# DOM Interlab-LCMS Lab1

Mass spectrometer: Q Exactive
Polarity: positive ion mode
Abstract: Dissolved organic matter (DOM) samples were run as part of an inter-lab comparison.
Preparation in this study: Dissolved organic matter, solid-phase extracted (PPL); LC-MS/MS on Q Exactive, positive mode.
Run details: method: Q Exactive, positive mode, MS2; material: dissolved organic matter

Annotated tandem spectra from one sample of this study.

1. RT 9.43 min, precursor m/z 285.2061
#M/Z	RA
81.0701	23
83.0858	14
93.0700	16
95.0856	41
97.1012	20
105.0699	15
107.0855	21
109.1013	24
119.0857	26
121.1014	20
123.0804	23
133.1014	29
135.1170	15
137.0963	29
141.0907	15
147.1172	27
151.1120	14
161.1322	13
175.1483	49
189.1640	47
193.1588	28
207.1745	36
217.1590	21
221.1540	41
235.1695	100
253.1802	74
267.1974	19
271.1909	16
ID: Likely formula C16H28O4 ([M+H]+, ion C16H29O4+).
Annotated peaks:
  m/z 271.1909 C15H27O4+
  m/z 253.1802 C15H25O3+
  m/z 235.1695 C15H23O2+
  m/z 221.1540 C14H21O2+
  m/z 217.1590 C15H21O+
  m/z 207.1745 C14H23O+
  m/z 193.1588 C13H21O+
  m/z 189.1640 C14H21+
  m/z 175.1483 C13H19+
  m/z 151.1120 C10H15O+
  m/z 147.1172 C11H15+
  m/z 141.0907 C8H13O2+
  m/z 137.0963 C9H13O+
  m/z 135.1170 C10H15+
  m/z 133.1014 C10H13+
  m/z 123.0804 C8H11O+
  m/z 121.1014 C9H13+
  m/z 119.0857 C9H11+
  m/z 109.1013 C8H13+
  m/z 107.0855 C8H11+
  m/z 105.0699 C8H9+
  m/z 97.1012 C7H13+
  m/z 95.0856 C7H11+
  m/z 93.0700 C7H9+
  m/z 83.0858 C6H11+
  m/z 81.0701 C6H9+

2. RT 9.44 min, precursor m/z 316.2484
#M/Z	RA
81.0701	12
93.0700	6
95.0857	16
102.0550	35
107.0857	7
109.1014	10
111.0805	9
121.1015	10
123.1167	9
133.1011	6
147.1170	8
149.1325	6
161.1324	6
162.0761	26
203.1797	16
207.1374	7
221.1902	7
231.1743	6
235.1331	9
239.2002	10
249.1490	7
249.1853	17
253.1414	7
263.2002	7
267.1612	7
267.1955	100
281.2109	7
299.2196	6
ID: Ion formula C17H34NO4+; adduct and structure open.
Annotated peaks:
  m/z 281.2109 C17H29O3+
  m/z 267.1955 C16H27O3+
  m/z 263.2002 C17H27O2+
  m/z 249.1853 C16H25O2+
  m/z 239.2002 C15H27O2+
  m/z 231.1743 C16H23O+
  m/z 221.1902 C15H25O+
  m/z 203.1797 C15H23+
  m/z 162.0761 C6H12NO4+
  m/z 161.1324 C12H17+
  m/z 149.1325 C11H17+
  m/z 147.1170 C11H15+
  m/z 133.1011 C10H13+
  m/z 123.1167 C9H15+
  m/z 121.1015 C9H13+
  m/z 111.0805 C7H11O+
  m/z 109.1014 C8H13+
  m/z 107.0857 C8H11+
  m/z 95.0857 C7H11+
  m/z 93.0700 C7H9+
  m/z 81.0701 C6H9+

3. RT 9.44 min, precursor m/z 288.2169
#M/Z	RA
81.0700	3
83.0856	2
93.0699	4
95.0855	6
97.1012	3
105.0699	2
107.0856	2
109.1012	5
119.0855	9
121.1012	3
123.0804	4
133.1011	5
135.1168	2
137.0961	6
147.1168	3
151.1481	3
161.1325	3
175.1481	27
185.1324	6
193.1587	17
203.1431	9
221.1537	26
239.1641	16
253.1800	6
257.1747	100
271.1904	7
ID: Ion formula C15H30NO4+; adduct and structure open.
Annotated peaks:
  m/z 271.1904 C15H27O4+
  m/z 257.1747 C14H25O4+
  m/z 253.1800 C15H25O3+
  m/z 239.1641 C14H23O3+
  m/z 221.1537 C14H21O2+
  m/z 203.1431 C14H19O+
  m/z 193.1587 C13H21O+
  m/z 185.1324 C14H17+
  m/z 175.1481 C13H19+
  m/z 137.0961 C9H13O+
  m/z 133.1011 C10H13+
  m/z 119.0855 C9H11+
  m/z 109.1012 C8H13+
  m/z 95.0855 C7H11+
